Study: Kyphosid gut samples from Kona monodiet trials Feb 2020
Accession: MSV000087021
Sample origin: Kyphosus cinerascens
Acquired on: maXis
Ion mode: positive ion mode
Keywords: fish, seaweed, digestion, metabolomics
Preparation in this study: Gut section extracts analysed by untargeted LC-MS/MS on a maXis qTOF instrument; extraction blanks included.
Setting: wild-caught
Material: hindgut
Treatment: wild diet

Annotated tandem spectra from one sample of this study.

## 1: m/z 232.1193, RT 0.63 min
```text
80.0480/22;
81.0692/9 C6H9+ (loss of C4H9NO5);
84.9591/17;
95.0855/16 C7H11+ (loss of C3H7NO5);
108.0800/13 C7H10N+ (loss of C3H8O5);
112.0392/16 C5H6NO2+ (loss of C5H12O3);
122.0965/100 C8H12N+ (loss of C2H6O5);
123.0985/11;
126.0543/24 C6H8NO2+ (loss of C4H10O3);
150.0909/31 C9H12NO+ (loss of CH6O4);
154.0859/12 C8H12NO2+ (loss of C2H6O3);
168.1017/89 C9H14NO2+ (loss of CH2O2 + H2O);
196.0607/10;
214.1067/23 C10H16NO4+ (loss of H2O)
```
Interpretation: Likely formula C10H17NO5 ([M+H]+, ion C10H18NO5+). Estimated probability 0.97.
Candidates for C10H17NO5 [M+H]+, with the chance of each: CC(C)(O)C1CNC(C(=O)O)C1CC(=O)O: 0.23 | CC(C)C1(O)CNC(C(=O)O)C1CC(=O)O (in silico): 0.04 | other: 0.73

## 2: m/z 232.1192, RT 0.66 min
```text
80.0487/30 C5H6N+ (loss of C5H12O5);
81.0694/10 C6H9+ (loss of C4H9NO5);
84.9589/19;
95.0848/15 C7H11+ (loss of C3H7NO5);
108.0798/16 C7H10N+ (loss of C3H8O5);
109.0884/10;
112.0391/10 C5H6NO2+ (loss of C5H12O3);
122.0964/100 C8H12N+ (loss of C2H6O5);
126.0554/21 C6H8NO2+ (loss of C4H10O3);
150.0915/35 C9H12NO+ (loss of CH6O4);
154.0870/9 C8H12NO2+ (loss of C2H6O3);
168.1019/93 C9H14NO2+ (loss of CH2O2 + H2O);
196.0611/11;
214.1073/39 C10H16NO4+ (loss of H2O)
```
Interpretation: Likely formula C10H17NO5 ([M+H]+, ion C10H18NO5+). Estimated probability 0.97.
Candidates for C10H17NO5 [M+H]+, with the chance of each: CC(C)(O)C1CNC(C(=O)O)C1CC(=O)O: 0.23 | CC(C)C1(O)CNC(C(=O)O)C1CC(=O)O (in silico): 0.04 | other: 0.73

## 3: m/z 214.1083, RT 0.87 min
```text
80.0487/34 C5H6N+ (loss of C5H10O4);
81.0692/11 C6H9+ (loss of C4H7NO4);
84.9598/10;
93.0694/11 C7H9+ (loss of C3H7NO4);
95.0852/28 C7H11+ (loss of C3H5NO4);
105.0702/10 C8H9+ (loss of C2H7NO4);
108.0807/19 C7H10N+ (loss of C3H6O4);
109.0875/10;
112.0389/9 C5H6NO2+ (loss of C5H10O2);
122.0963/100 C8H12N+ (loss of C2H4O4);
126.0547/16 C6H8NO2+ (loss of C4H8O2);
150.0916/27 C9H12NO+ (loss of CH2O2 + H2O);
168.1023/59 C9H14NO2+ (loss of CH2O2);
214.1067/13 C10H16NO4+ precursor
```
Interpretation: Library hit: kainic acid; C10H15NO4; [M+H]+; C(=C)(C)C1CNC(C(=O)O)C1CC(=O)O.

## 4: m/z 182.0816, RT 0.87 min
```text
91.0537/100 C7H7+ benzyl/tropylium;
92.0571/6;
95.0485/38 C6H7O+ from *c1ccc(O)cc1;
103.0531/3 C8H7+ (loss of CH5NO3);
107.0486/17 C7H7O+ hydroxybenzyl;
109.0649/4 C7H9O+ from *Cc1ccc(O)cc1;
118.0653/7 C8H8N+ (loss of CH2O2 + H2O);
119.0487/55 C8H7O+ (loss of CH5NO2);
120.0529/4;
123.0443/41 C7H7O2+ (loss of C2H5NO);
136.0759/58 C8H10NO+ tyrosine immonium;
147.0445/6 C9H7O2+ (loss of H2O + NH3);
150.9825/3
```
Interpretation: C9H11NO3, seen as [M+H]+. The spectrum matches Tyrosine, NC(Cc1ccc(O)cc1)C(=O)O (MSI level 2).

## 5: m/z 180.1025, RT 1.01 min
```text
91.0530/5;
95.0481/3;
106.0646/8 C7H8N+ (loss of C3H6O2);
113.9640/3;
120.0802/15 C8H10N+ (loss of C2H4O2);
121.0884/100 C8H11N+•;
122.0900/4;
123.0434/3;
180.1025/39 C10H14NO2+ precursor
```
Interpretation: Likely formula C10H13NO2 ([M+H]+, ion C10H14NO2+). Estimated probability 0.96.

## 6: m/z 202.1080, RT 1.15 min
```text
86.0960/11 C5H12N+ (loss of C4H4O4);
91.0538/48 C7H7+ (loss of C2H9NO4);
93.0696/88 C7H9+ (loss of C2H7NO4);
94.0700/10;
95.0861/29 C7H11+ (loss of C2H5NO4);
96.0804/23 C6H10N+ (loss of C3H6O4);
97.0642/40 C6H9O+ (loss of C3H7NO3);
109.0645/14 C7H9O+ (loss of C2H7NO3);
110.0957/46 C7H12N+ (loss of C2H4O4);
121.0647/59 C8H9O+ (loss of CH7NO3);
138.0913/100 C8H12NO+ (loss of CH2O2 + H2O);
139.0750/26 C8H11O2+ (loss of CH5NO2);
156.1018/81 C8H14NO2+ (loss of CH2O2);
167.0712/10
```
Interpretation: The ion is C9H16NO4+. Estimated probability 1.00.

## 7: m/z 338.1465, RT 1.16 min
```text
134.0339/9 C6H4N3O+;
136.0633/5;
137.0456/8 C5H5N4O+;
177.0410/100 C7H5N4O2+ (loss of C7H15NO3);
178.0482/6;
195.0481/16;
213.0454/6;
216.9801/5;
223.0356/6 C9H7N2O5+ (loss of C5H13N3);
261.0643/7;
338.1465/75 C14H20N5O5+ precursor
```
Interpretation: Likely formula C14H19N5O5 ([M+H]+, ion C14H20N5O5+). Estimated probability 1.00.

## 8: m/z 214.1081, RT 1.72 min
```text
80.0488/37 C5H6N+ (loss of C5H10O4);
81.0691/13 C6H9+ (loss of C4H7NO4);
93.0692/19 C7H9+ (loss of C3H7NO4);
94.0650/9 C6H8N+ (loss of C4H8O4);
95.0850/30 C7H11+ (loss of C3H5NO4);
105.0697/9 C8H9+ (loss of C2H7NO4);
107.0729/12;
108.0804/24 C7H10N+ (loss of C3H6O4);
109.0644/15 C7H9O+ (loss of C3H7NO3);
109.0875/10;
122.0962/100 C8H12N+ (loss of C2H4O4);
126.0548/11 C6H8NO2+ (loss of C4H8O2);
150.0914/35 C9H12NO+ (loss of CH2O2 + H2O);
168.1022/54 C9H14NO2+ (loss of CH2O2)
```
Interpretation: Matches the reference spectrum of kainic acid. Formula C10H15NO4, ion [M+H]+, structure O=C(O)CC1C(C(=C)C)CNC1C(=O)O.

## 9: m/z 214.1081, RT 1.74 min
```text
80.0489/37 C5H6N+ (loss of C5H10O4);
81.0692/14 C6H9+ (loss of C4H7NO4);
93.0692/17 C7H9+ (loss of C3H7NO4);
94.0651/10 C6H8N+ (loss of C4H8O4);
95.0850/28 C7H11+ (loss of C3H5NO4);
105.0695/11 C8H9+ (loss of C2H7NO4);
107.0730/13;
108.0803/25 C7H10N+ (loss of C3H6O4);
109.0645/14 C7H9O+ (loss of C3H7NO3);
109.0880/10;
122.0962/100 C8H12N+ (loss of C2H4O4);
126.0546/11 C6H8NO2+ (loss of C4H8O2);
150.0916/35 C9H12NO+ (loss of CH2O2 + H2O);
168.1021/52 C9H14NO2+ (loss of CH2O2)
```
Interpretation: Putatively kainic acid (C10H15NO4, [M+H]+): C=C(C)C1CNC(C(=O)O)C1CC(=O)O

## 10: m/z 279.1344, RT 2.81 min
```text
91.0538/26 C7H7+ (loss of C7H12N2O4);
116.0695/18 C5H10NO2+ (loss of C9H9NO2);
118.0653/4 C8H8N+ (loss of C6H11NO4);
119.0500/25 C8H7O+ (loss of C6H12N2O3);
136.0753/100 C8H10NO+ (loss of C6H9NO3);
137.0782/5;
158.0630/5;
175.0868/5 C10H11N2O+ (loss of C4H8O3)
```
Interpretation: tyrosyl-proline, NC(Cc1ccc(O)cc1)C(=O)N1CCCC1C(=O)O or a close isomer (C14H18N2O4, [M+H]+). Estimated probability 0.94.
Candidates for C14H18N2O4 [M+H]+, with the chance of each: tyrosyl-proline, NC(Cc1ccc(O)cc1)C(=O)N1CCCC1C(=O)O: 0.94 | other: 0.06

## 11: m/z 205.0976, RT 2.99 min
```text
115.0540/23 C9H7+ (loss of C2H6N2O2);
117.0573/20 C8H7N+•;
118.0647/99 C8H8N+ from *c1c[nH]c2ccccc12;
119.0688/12;
130.0648/17 C9H8N+ indolylmethyl (quinolinium);
132.0806/26 C9H10N+ from *Cc1c[nH]c2ccccc12;
142.0656/27 C10H8N+ (loss of CH5NO2);
143.0735/48 C10H9N+•;
144.0810/38 C10H10N+ (loss of CH3NO2);
146.0602/100 C9H8NO+ (loss of C2H5NO);
147.0637/7;
159.0917/15 C10H11N2+ tryptophan immonium;
170.0601/22 C11H8NO+ (loss of H2O + NH3);
188.0719/16
```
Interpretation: Putatively Tryptophan (C11H12N2O2, [M+H]+): NC(Cc1c[nH]c2ccccc12)C(=O)O

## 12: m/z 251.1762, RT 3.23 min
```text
91.0538/16 C7H7+ (loss of C7H16N2O2);
120.0811/6 C8H10N+ (loss of C6H13NO2);
176.1074/100 C11H14NO+ (loss of C3H9NO);
177.1101/10;
251.1741/3 C14H23N2O2+ precursor
```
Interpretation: Likely formula C14H22N2O2 ([M+H]+, ion C14H23N2O2+). Likely class: Benzene and substituted derivatives. Estimated probability 0.99.

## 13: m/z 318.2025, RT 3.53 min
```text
84.0803/10 C5H10N+;
86.0958/49 C5H12N+;
114.0912/11 C6H12NO+;
120.0804/19 C8H10N+ (loss of C6H18N2O5);
129.1016/11 C6H13N2O+ (loss of C8H15NO4);
130.0629/8;
136.0755/15 C8H10NO+ (loss of C6H18N2O4);
143.1186/12 C7H15N2O+ (loss of C7H13NO4);
146.0602/18 C9H8NO+ (loss of C5H20N2O4);
159.1127/100 C7H15N2O2+ (loss of C7H13NO3);
160.1142/11;
173.1273/18;
175.1200/10;
188.0712/17
```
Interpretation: Likely formula C14H27N3O5 ([M+H]+, ion C14H28N3O5+). Estimated probability 0.94.

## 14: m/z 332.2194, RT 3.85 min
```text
86.0956/49 C5H12N+;
109.0644/4;
120.0813/25 C8H10N+;
128.1078/17;
130.0883/4;
132.0804/8 C9H10N+;
134.0953/5 C9H12N+ (loss of C6H18N2O5);
136.0728/4;
170.0614/4;
173.1290/100 C8H17N2O2+ (loss of C7H13NO3);
180.1024/21 C10H14NO2+ (loss of C5H16N2O3);
192.1030/4;
201.1220/4;
286.1308/4
```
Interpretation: Likely formula C15H29N3O5 ([M+H]+, ion C15H30N3O5+). Estimated probability 0.92.
Candidates for C15H29N3O5 [M+H]+, with the chance of each: Ser-Leu-Leu, CC(C)CC(NC(=O)C(CC(C)C)NC(=O)C(N)CO)C(=O)O: 0.08 | Ser-Leu-Ile, CCC(C)C(NC(=O)C(CC(C)C)NC(=O)C(N)CO)C(=O)O: 0.05 | Ser-Ile-Ile, CCC(C)C(NC(=O)C(NC(=O)C(N)CO)C(C)CC)C(=O)O: 0.05 | Ser-Ile-Leu, CCC(C)C(NC(=O)C(N)CO)C(=O)NC(CC(C)C)C(=O)O: 0.04 | other: 0.78

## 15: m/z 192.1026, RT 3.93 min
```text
105.0703/4 C8H9+ (loss of C3H5NO2);
106.0657/8 C7H8N+ (loss of C4H6O2);
107.0726/7 C7H9N+•;
108.0804/25 C7H10N+ (loss of C4H4O2);
122.0589/7;
132.0803/6 C9H10N+ (loss of C2H4O2);
134.0595/33 C8H8NO+ (loss of C3H6O);
149.0837/8 C9H11NO+•;
150.0913/50 C9H12NO+ (loss of C2H2O);
151.0936/4;
164.0699/8 C9H10NO2+ (loss of C2H4);
174.0895/6;
181.0743/22;
192.1024/100 C11H14NO2+ precursor
```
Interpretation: The ion is C11H14NO2+. Estimated probability 1.00.

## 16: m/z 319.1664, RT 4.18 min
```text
120.0804/6 C8H10N+ (loss of C9H13NO4);
124.0751/15 C7H10NO+ (loss of C10H13NO3);
150.0913/100 C9H12NO+ (loss of C8H11NO3);
151.0942/11;
177.0776/4;
178.0854/14 C10H12NO2+ (loss of C7H11NO2);
195.0895/39 C10H13NO3+•;
196.0971/18 C10H14NO3+ (loss of C7H9NO);
274.1460/14;
284.1282/5 C17H18NO3+ (loss of H2O + NH3);
291.1693/12 C16H23N2O3+ (loss of CO);
301.1537/17 C17H21N2O3+ (loss of H2O);
302.1389/7 C17H20NO4+ (loss of NH3);
319.1653/21 C17H23N2O4+ precursor
```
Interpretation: The ion is C17H23N2O4+. Estimated probability 0.93.

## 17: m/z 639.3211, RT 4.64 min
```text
343.1662/43;
344.1737/100;
345.1778/26;
346.1818/3;
468.2502/23;
469.2539/7;
470.2643/4 C27H32N7O+ (loss of C8H8FNO2);
515.2452/10;
516.2504/6;
639.3209/34 C35H40FN8O3+ precursor
```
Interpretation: Level 4: C35H39FN8O3 | [M+H]+.

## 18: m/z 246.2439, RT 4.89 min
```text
88.0743/12;
102.0909/5;
106.0857/7;
202.2168/3 C12H28NO+ (loss of C2H4O);
228.2328/19 C14H30NO+ (loss of H2O);
229.2368/3;
246.2439/100 C14H32NO2+ precursor
```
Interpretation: The ion is C14H32NO2+. Estimated probability 1.00.

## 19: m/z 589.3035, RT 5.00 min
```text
269.1293/20 C16H17N2O2+;
299.1395/30 C17H19N2O3+;
300.1441/6;
303.1362/6;
348.2087/8;
392.1999/6 C28H26NO+ (loss of C5H15N3O5);
406.2133/8;
421.2389/5 C28H29N4+ (loss of C5H12O6);
450.2019/9 C25H28N3O5+ (loss of C8H13NO);
464.2194/53;
465.2245/38 C26H31N3O5+•;
466.2339/100 C26H32N3O5+ (loss of C7H9NO);
467.2378/22;
589.3038/12 C33H41N4O6+ precursor
```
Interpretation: Likely formula C33H40N4O6 ([M+H]+, ion C33H41N4O6+). Estimated probability 0.96.
Candidates for C33H40N4O6 [M+H]+, with the chance of each: CC=C1C(=CC2=NC(=Cc3[nH]c(CC4NC(=O)C(CC)=C4C)c(C)c3CCC(=O)O)C(CCC(=O)O)=C2C)NC(=O)C1C (in silico): 0.12 | other: 0.88

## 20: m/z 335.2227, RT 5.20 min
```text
93.0693/15 C7H9+;
107.0850/9 C8H11+;
119.0861/18 C9H11+;
121.1007/22 C9H13+;
131.0840/22;
133.1002/14 C10H13+;
135.0809/13 C9H11O+;
143.0852/9 C11H11+ (loss of C9H20O4);
145.1006/16 C11H13+ (loss of C9H18O4);
149.0965/100 C10H13O+ (loss of C10H18O3);
157.1031/14;
173.1327/12 C13H17+ (loss of C7H14O4);
189.1277/10 C13H17O+ (loss of C7H14O3);
201.1265/15 C14H17O+ (loss of C6H14O3)
```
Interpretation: The ion is C20H31O4+. Estimated probability 1.00.

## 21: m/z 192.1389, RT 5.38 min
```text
91.0538/60 C7H7+ (loss of C5H11NO);
100.0750/3;
107.0481/4 C7H7O+ (loss of C5H11N);
107.0835/3;
109.0656/12 C7H9O+ (loss of C5H9N);
118.0679/4;
119.0491/100 C8H7O+ (loss of C4H11N);
120.0520/10;
135.0423/4;
192.1400/15 C12H18NO+ precursor
```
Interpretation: The ion is C12H18NO+. Estimated probability 1.00.

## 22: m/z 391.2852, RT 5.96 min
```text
119.0854/7 C9H11+;
133.1025/7;
145.1024/8;
147.1171/9 C11H15+;
159.1180/11;
199.1497/7;
213.1650/8;
292.2028/8;
302.1881/12 C19H26O3+•;
337.2531/19 C24H33O+ (loss of 3 H2O);
355.2653/26;
356.2697/7;
376.2599/100 C23H36O4+•;
377.2645/13
```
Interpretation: The ion is C24H39O4+. Estimated probability 1.00.
Candidates, with the chance of each: Apocholic acid, CC(CCC(=O)O)C1CCC2=C3CCC4CC(O)CCC4(C)C3CC(O)C21C as [M+H]+: 0.28 | Muricholic acid, CC(CCC(=O)O)C1CCC2C3C(O)C(O)C4CC(O)CCC4(C)C3CCC12C as [M+H-H2O]+: 0.04 | CC(CCC(=O)O)C1CCC2C3CC(=O)C4CC(O)CCC4(C)C3CCC12C as [M+H]+: 0.03 | other: 0.65

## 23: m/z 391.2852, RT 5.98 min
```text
131.0862/6 C10H11+;
145.1026/11;
159.1175/13 C12H15+;
173.1315/7 C13H17+;
199.1486/13 C15H19+ (loss of C9H20O4);
209.1304/12;
292.2028/12 C18H28O3+•;
293.1860/7;
302.1873/16 C19H26O3+•;
319.2417/7 C24H31+ (loss of H8O4);
337.2532/16 C24H33O+ (loss of 3 H2O);
355.2632/27 C24H35O2+ (loss of 2 H2O);
376.2605/100 C23H36O4+•;
377.2626/17
```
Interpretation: The ion is C24H39O4+. Estimated probability 1.00.
Candidates, with the chance of each: Apocholic acid, CC(CCC(=O)O)C1CCC2=C3CCC4CC(O)CCC4(C)C3CC(O)C21C as [M+H]+: 0.28 | Muricholic acid, CC(CCC(=O)O)C1CCC2C3C(O)C(O)C4CC(O)CCC4(C)C3CCC12C as [M+H-H2O]+: 0.04 | CC(CCC(=O)O)C1CCC2C3CC(=O)C4CC(O)CCC4(C)C3CCC12C as [M+H]+: 0.03 | other: 0.65

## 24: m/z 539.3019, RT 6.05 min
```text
142.9382/32;
184.0749/5;
423.3252/7 C24H48NaO2S+ (loss of C3O5);
441.3344/73 C27H46NaO3+ (loss of H2O4S);
442.3378/13;
443.3354/4;
458.2635/20;
459.3455/100 C27H48NaO4+ (loss of SO3);
460.3498/21;
461.3529/5;
476.2721/8
```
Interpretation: Likely formula C27H48O7S ([M+Na]+, ion C27H48NaO7S+). Estimated probability 0.94.

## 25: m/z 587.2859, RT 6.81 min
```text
105.0699/10 C8H9+;
119.0859/15 C9H11+;
131.0854/9 C10H11+;
133.1013/18 C10H13+;
139.0389/35 C7H7O3+;
147.1172/11 C11H15+;
153.0186/100 C7H5O4+;
154.0218/12;
159.1169/11 C12H15+;
161.1328/11 C12H17+;
165.0547/15 C9H9O3+;
173.1330/12 C13H17+;
181.0498/19 C9H9O4+;
243.2114/9 C18H27+
```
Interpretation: The ion is C32H43O10+. Estimated probability 0.92.

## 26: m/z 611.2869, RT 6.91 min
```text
421.2384/3;
465.2282/9 C29H29N4O2+ (loss of C6H10O4);
466.2347/5;
494.2679/6 C33H36NO3+ (loss of C2H3N3O3);
537.2505/5;
538.2575/33 C34H36NO5+ (loss of CH3N3O);
539.2612/10;
540.2644/3;
551.2667/4;
565.2833/8;
567.2971/33 C34H39N4O4+ (loss of CO2);
568.3000/10;
569.3024/3;
611.2865/100 C35H39N4O6+ precursor
```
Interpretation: Likely formula C35H38N4O6 ([M+H]+, ion C35H39N4O6+). Estimated probability 0.96.

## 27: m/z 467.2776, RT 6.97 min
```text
95.0839/4;
98.9841/54 H4O4P+;
109.1013/6 C8H13+;
155.0103/100 C3H8O5P+;
156.0155/9;
173.0210/12 C3H10O6P+;
229.0501/5;
299.2578/8 C18H35O3+ (loss of C4H9O5P);
421.2657/4
```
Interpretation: Likely formula C22H43O8P ([M+H]+, ion C22H44O8P+). Likely class: Glycerophospholipids. Estimated probability 0.92.

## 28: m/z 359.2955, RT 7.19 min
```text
93.0691/31 C7H9+;
95.0852/56 C7H11+;
107.0852/51 C8H11+;
109.1010/46 C8H13+;
121.1011/65 C9H13+;
133.1011/31 C10H13+;
135.1169/100 C10H15+;
147.1167/24 C11H15+;
149.1328/87 C11H17+;
161.1323/26 C12H17+ (loss of C12H22O2);
163.1482/49 C12H19+ (loss of C12H20O2);
177.1636/28 C13H21+ (loss of C11H18O2);
189.1638/24 C14H21+ (loss of C10H18O2);
359.2953/40 C24H39O2+ precursor
```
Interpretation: The ion is C24H39O2+. Estimated probability 1.00.

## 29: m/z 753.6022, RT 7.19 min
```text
135.1167/8 C10H15+;
149.1328/12 C11H17+;
163.1487/9 C12H19+;
177.1646/6;
181.1232/4;
195.1389/11;
209.1546/7;
249.1856/10 C16H25O2+;
263.2015/8;
323.2745/12;
341.2852/18;
342.2880/5;
359.2955/100 C24H39O2+;
360.2994/28
```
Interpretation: The ion is C48H81O6+. Estimated probability 1.00.

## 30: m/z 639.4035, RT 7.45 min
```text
313.2750/5;
467.2907/4 C31H40NaO2+ (loss of C9H16O3);
485.3044/13 C33H41O3+ (loss of C7H15NaO2);
486.3082/5;
621.3887/10 C40H54NaO4+ (loss of H2O);
622.3983/7 C40H55NaO4+•;
639.4042/100 C40H56NaO5+ precursor
```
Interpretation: Likely formula C40H56O5 ([M+Na]+, ion C40H56NaO5+). Estimated probability 0.95.
Candidates for C40H56O5 [M+Na]+, with the chance of each: Fucoxanthinol, CC(C=C=C1C(C)(C)CC(O)CC1(C)O)=CC=CC(C)=CC=CC=C(C)C=CC=C(C)C(=O)CC12OC1(C)CC(O)CC2(C)C: 0.29 | Allenicmytiloxanthin, CC(C=C=C1C(C)(C)CC(O)CC1(C)O)=CC=CC(C)=CC=CC=C(C)C=CC=C(C)C(O)=CC(=O)C1(C)CC(O)CC1(C)C: 0.03 | other: 0.68

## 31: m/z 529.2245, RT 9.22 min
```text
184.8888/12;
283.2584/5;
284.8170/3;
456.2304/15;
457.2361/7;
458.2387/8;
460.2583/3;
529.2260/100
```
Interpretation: Unassigned.

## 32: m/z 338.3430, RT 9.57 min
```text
83.0848/85 C6H11+;
93.0695/46 C7H9+;
95.0852/83 C7H11+;
97.0643/55 C6H9O+;
97.1007/100 C7H13+;
100.0753/73 C5H10NO+;
107.0854/51 C8H11+;
109.1011/51 C8H13+;
111.0803/45 C7H11O+;
114.0911/49 C6H12NO+;
121.1008/71 C9H13+;
135.1169/88 C10H15+;
149.1326/68 C11H17+ (loss of C11H27NO);
338.3426/70 C22H44NO+ precursor
```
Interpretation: The ion is C22H44NO+. Estimated probability 1.00.

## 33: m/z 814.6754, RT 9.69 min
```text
184.0742/26;
252.2681/24 C17H34N+;
264.2690/100 C18H34N+;
265.2712/21;
282.2799/18 C18H36NO+;
591.4954/27;
592.4956/8;
604.6047/12 C40H78NO2+;
605.6058/9;
616.6018/39 C41H78NO2+ (loss of C6H14O7);
617.6030/16;
618.6117/14 C45H78+•;
634.6103/29 C41H80NO3+ (loss of C6H12O6);
796.6630/10 C47H90NO8+ (loss of H2O)
```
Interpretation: Likely formula C47H91NO9 ([M+H]+, ion C47H92NO9+). Estimated probability 0.97.
